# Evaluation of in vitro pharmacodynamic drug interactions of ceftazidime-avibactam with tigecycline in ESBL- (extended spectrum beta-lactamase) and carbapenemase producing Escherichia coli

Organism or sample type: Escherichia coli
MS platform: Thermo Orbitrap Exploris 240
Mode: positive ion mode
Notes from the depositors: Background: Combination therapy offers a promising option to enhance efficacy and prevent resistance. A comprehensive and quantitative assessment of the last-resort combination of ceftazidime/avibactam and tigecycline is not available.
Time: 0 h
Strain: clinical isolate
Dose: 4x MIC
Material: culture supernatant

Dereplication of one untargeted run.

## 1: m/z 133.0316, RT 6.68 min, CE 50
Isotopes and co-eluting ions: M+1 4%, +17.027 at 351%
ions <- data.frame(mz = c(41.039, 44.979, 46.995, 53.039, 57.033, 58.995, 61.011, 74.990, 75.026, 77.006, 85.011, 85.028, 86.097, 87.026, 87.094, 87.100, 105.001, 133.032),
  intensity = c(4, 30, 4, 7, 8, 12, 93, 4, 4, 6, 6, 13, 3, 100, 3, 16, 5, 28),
  annotation = c(NA, "CHS+ loss of C4H8O2", NA, "C4H5+ loss of CH4O2S", "C3H5O+ loss of C2H4OS", "C2H3S+ loss of C3H6O2", "C2H5S+ loss of C3H4O2", "C2H3OS+ loss of C3H6O", "C3H7S+ loss of C2H2O2", "C2H5OS+ loss of C3H4O", "C4H5S+ loss of CH4O2", "C4H5O2+ loss of CH4S", NA, "C4H7S+ loss of CH2O2", NA, NA, "C3H5O2S+ loss of C2H4", "precursor"))
Which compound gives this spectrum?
Likely formula C5H8O2S ([M+H]+, ion C5H9O2S+).
Structure candidates for C5H8O2S [M+H]+, most likely first: 3-methylsulfanyloxolan-2-one, CSC1CCOC1=O (42%); not listed (58%)

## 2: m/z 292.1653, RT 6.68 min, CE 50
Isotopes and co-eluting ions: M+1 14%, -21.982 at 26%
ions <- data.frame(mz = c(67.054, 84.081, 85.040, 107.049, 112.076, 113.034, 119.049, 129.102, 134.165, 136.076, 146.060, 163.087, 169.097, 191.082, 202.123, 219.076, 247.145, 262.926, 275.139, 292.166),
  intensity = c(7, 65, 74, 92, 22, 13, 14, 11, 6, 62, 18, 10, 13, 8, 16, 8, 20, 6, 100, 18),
  annotation = c("C5H7+", "C5H10N+", "C3H5N2O+", "C7H7O+ loss of C8H15N3O2", "C6H10NO+ loss of C9H12N2O2", "C4H5N2O2+ loss of C11H17NO", "C8H7O+ loss of C7H15N3O2", "C6H13N2O+ loss of C9H9NO2", NA, "C8H10NO+ loss of C7H12N2O2", "C9H8NO+ loss of C6H14N2O2", "C9H11N2O+ loss of C6H11NO2", "C8H13N2O2+ loss of C7H9NO", "C10H11N2O2+ loss of C5H11NO", "C13H16NO+ loss of C2H6N2O2", "C11H11N2O3+ loss of C4H11N", "C14H19N2O2+ loss of CH3NO", NA, "C15H19N2O3+ loss of NH3", "precursor"))
Which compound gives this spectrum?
Ion formula C15H22N3O3+; adduct and structure open.

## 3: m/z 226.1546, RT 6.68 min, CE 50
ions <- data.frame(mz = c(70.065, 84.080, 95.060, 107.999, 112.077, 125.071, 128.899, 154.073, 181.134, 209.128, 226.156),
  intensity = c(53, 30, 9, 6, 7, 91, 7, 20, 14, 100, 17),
  annotation = c("C4H8N+ loss of C7H12N2O2", "C5H10N+ loss of C6H10N2O2", "C5H7N2+ loss of C6H13NO2", NA, NA, "C6H9N2O+ loss of C5H11NO", NA, "C7H10N2O2+•", "C10H17N2O+ loss of CH3NO", "C11H17N2O2+ loss of NH3", "precursor"))
Which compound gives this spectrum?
Likely formula C11H19N3O2 ([M+H]+, ion C11H20N3O2+). Likely class: Carboxylic acids and derivatives.
Structure candidates for C11H19N3O2 [M+H]+, most likely first: NCCCCC1NC(=O)C2CCCN2C1=O (30%); not listed (70%)

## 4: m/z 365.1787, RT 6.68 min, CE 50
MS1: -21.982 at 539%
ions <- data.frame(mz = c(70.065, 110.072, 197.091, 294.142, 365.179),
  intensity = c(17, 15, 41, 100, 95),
  annotation = c("C4H8N+", "C5H8N3+", NA, "C12H21N3NaO4+ loss of C3H5NO", "precursor"))
What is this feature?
Likely formula C15H26N4O5 ([M+Na]+, ion C15H26N4NaO5+).
Structure candidates for C15H26N4O5 [M+Na]+, most likely first: CC(NC(=O)C1CCCN1C(=O)CNC(=O)C(N)C(C)C)C(=O)O (in silico) (7%); CC(NC(=O)C1CCCN1C(=O)C(NC(=O)CN)C(C)C)C(=O)O (in silico) (7%); not listed (86%)

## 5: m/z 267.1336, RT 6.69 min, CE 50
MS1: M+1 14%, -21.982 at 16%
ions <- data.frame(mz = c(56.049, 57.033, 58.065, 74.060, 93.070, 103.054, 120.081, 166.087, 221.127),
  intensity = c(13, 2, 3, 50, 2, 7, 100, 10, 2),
  annotation = c("C3H6N+", "C3H5O+", "C3H8N+", "C3H8NO+ loss of C10H11NO3", NA, NA, "C8H10N+ loss of C5H9NO4", "C9H12NO2+ loss of C4H7NO2", "C12H17N2O2+ loss of CH2O2"))
Which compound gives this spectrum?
Level 3: C13H18N2O4 | [M+H]+ | H-Thr-Phe-OH or isomer | CC(O)C(N)C(=O)NC(Cc1ccccc1)C(=O)O
